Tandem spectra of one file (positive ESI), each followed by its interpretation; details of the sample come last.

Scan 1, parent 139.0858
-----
1. 107.059, 999 (C6H7N2+ loss of CH4O)
2. 107.102, 17
3. 108.068, 458
4. 108.111, 11
5. 109.074, 106 (C6H9N2+ loss of CH2O)
6. 109.990, 69
7. 119.061, 24
8. 120.069, 40
9. 120.949, 94
10. 121.074, 64 (C7H9N2+ loss of H2O)
11. 123.088, 45
-----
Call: Likely formula C7H10N2O ([M+H]+, ion C7H11N2O+). It comes off at 198 s.
Structure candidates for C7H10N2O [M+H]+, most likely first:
  2-(3-methylpyrazin-2-yl)ethanol, Cc1nccnc1CCO (9%)
  4-(1H-imidazol-5-yl)but-3-en-1-ol, OCCC=Cc1cnc[nH]1 (4%)
  2-pyrazin-2-ylpropan-1-ol, CC(CO)c1cnccn1 (4%)
  other (83%)

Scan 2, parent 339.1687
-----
1. 103.054, 195 (C8H7+)
2. 104.057, 30
3. 105.069, 240 (C8H9+)
4. 107.048, 105 (C7H7O+)
5. 117.056, 50
6. 117.067, 79 (C4H9N2O2+)
7. 118.064, 179 (C8H8N+)
8. 119.085, 67 (C9H11+)
9. 120.080, 709 (C8H10N+)
10. 127.049, 42 (C5H7N2O2+)
11. 129.069, 139 (C10H9+)
12. 130.064, 50 (C9H8N+)
13. 131.069, 69 (C6H11O3+)
14. 137.094, 45 (C9H13O+)
15. 144.077, 31
16. 146.095, 999 (C10H12N+ loss of C10H11NO3)
17. 175.110, 30
18. 191.114, 64
19. 192.101, 44 (C11H14NO2+ loss of C9H9NO)
20. 219.083, 33
21. 247.118, 31
22. 277.042, 164
-----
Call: Composition C20H23N2O3+; not identified further. It comes off at 573 s.

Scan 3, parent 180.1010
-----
1. 102.032, 41 (C7H4N+ loss of C3H10O2)
2. 105.034, 31
3. 108.043, 101 (C6H6NO+ loss of C4H8O)
4. 108.080, 44 (C7H10N+ loss of C3H4O2)
5. 109.050, 149
6. 116.064, 48
7. 116.930, 35
8. 117.055, 70
9. 118.065, 65 (C8H8N+ loss of C2H6O2)
10. 120.044, 768 (C7H6NO+ loss of C3H8O)
11. 120.951, 181
12. 128.061, 58
13. 133.052, 47
14. 138.053, 44 (C7H8NO2+ loss of C3H6)
15. 142.060, 39
16. 144.083, 60
17. 146.059, 999 (C9H8NO+ loss of CH6O)
18. 146.097, 87
19. 147.068, 219
20. 151.039, 44
21. 160.070, 36
22. 161.079, 42
-----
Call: Likely formula C10H13NO2 ([M+H]+, ion C10H14NO2+). It comes off at 619 s.

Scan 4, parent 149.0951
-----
1. 103.053, 593 (C8H7+ loss of C2H6O)
2. 104.060, 28
3. 105.032, 57
4. 105.069, 999 (C8H9+ loss of C2H4O)
5. 105.113, 18
6. 107.049, 160 (C7H7O+ loss of C3H6)
7. 107.084, 118 (C8H11+ loss of C2H2O)
8. 113.079, 22
9. 115.053, 907 (C9H7+ loss of CH6O)
10. 115.098, 18
11. 116.061, 118
12. 116.133, 30
13. 117.069, 85 (C9H9+ loss of CH4O)
14. 119.085, 22
15. 120.058, 31
16. 121.064, 106 (C8H9O+ loss of C2H4)
17. 127.056, 55
18. 128.061, 131
19. 129.070, 39
20. 131.048, 13
21. 131.084, 30
22. 133.063, 297 (C9H9O+ loss of CH4)
-----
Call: Likely formula C10H12O ([M+H]+, ion C10H13O+). It comes off at 761 s.

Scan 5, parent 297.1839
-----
1. 103.054, 97 (C8H7+ loss of C12H18O2)
2. 105.069, 871 (C8H9+ loss of C12H16O2)
3. 107.084, 618 (C8H11+ loss of C12H14O2)
4. 115.053, 78 (C9H7+ loss of C11H18O2)
5. 117.069, 223 (C9H9+ loss of C11H16O2)
6. 119.084, 249 (C9H11+ loss of C11H14O2)
7. 121.064, 999 (C8H9O+ loss of C12H16O)
8. 121.100, 424 (C9H13+ loss of C11H12O2)
9. 129.070, 118 (C10H9+ loss of C10H16O2)
10. 130.077, 68
11. 131.084, 186 (C10H11+ loss of C10H14O2)
12. 132.056, 68
13. 135.079, 239 (C9H11O+ loss of C11H14O)
14. 143.085, 67 (C11H11+ loss of C9H14O2)
15. 145.064, 103 (C10H9O+ loss of C10H16O)
16. 145.100, 109 (C11H13+ loss of C9H12O2)
17. 147.080, 117 (C10H11O+ loss of C10H14O)
18. 149.095, 110 (C10H13O+ loss of C10H12O)
19. 158.070, 78
20. 159.080, 129 (C11H11O+ loss of C9H14O)
21. 171.079, 87 (C12H11O+ loss of C8H14O)
22. 185.095, 97 (C13H13O+ loss of C7H12O)
-----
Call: Composition C20H25O2+; not identified further. It comes off at 799 s.
Structure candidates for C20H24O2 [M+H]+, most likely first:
  Exemestane, C=C1CC2C(CCC3(C)C(=O)CCC23)C2(C)C=CC(=O)C=C12 (30%)
  CCC12C=CC(=O)C=C1C=CC1C3CCC(=O)C3(C)CCC12 (15%)
  CC1=CC(=O)C=C2C=CC3C4CCC(=O)C4(C)CCC3C12C (9%)
  C=C1CC2C(CCC3(C)C2CC2OC23)C2(C)C=CC(=O)C=C12 (7%)
  other (39%)

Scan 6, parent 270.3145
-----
1. 100.112, 280 (C6H14N+ loss of C12H26)
2. 102.127, 930 (C6H16N+ loss of C12H24)
3. 103.131, 58
4. 105.066, 51
5. 107.086, 28
6. 114.129, 131
7. 114.912, 39
8. 120.044, 55
9. 121.044, 77
10. 122.982, 86
11. 137.057, 29
12. 158.190, 45 (C10H24N+ loss of C8H16)
13. 162.903, 32
14. 181.032, 43
15. 184.204, 368 (C12H26N+ loss of C6H14)
16. 185.133, 36
17. 186.220, 999 (C12H28N+ loss of C6H12)
18. 188.991, 30
19. 197.090, 63
20. 208.199, 54
21. 228.052, 35
22. 270.313, 104 (precursor)
-----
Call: Composition C18H40N+; not identified further. It comes off at 874 s.

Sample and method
Species named by the depositors: Environmental
Instrument: Agilent 6545 LC/Q-TOF
Treatment: Exemestane
Medium: GAM medium
Project: Drug metabolism by the human gut microbiome
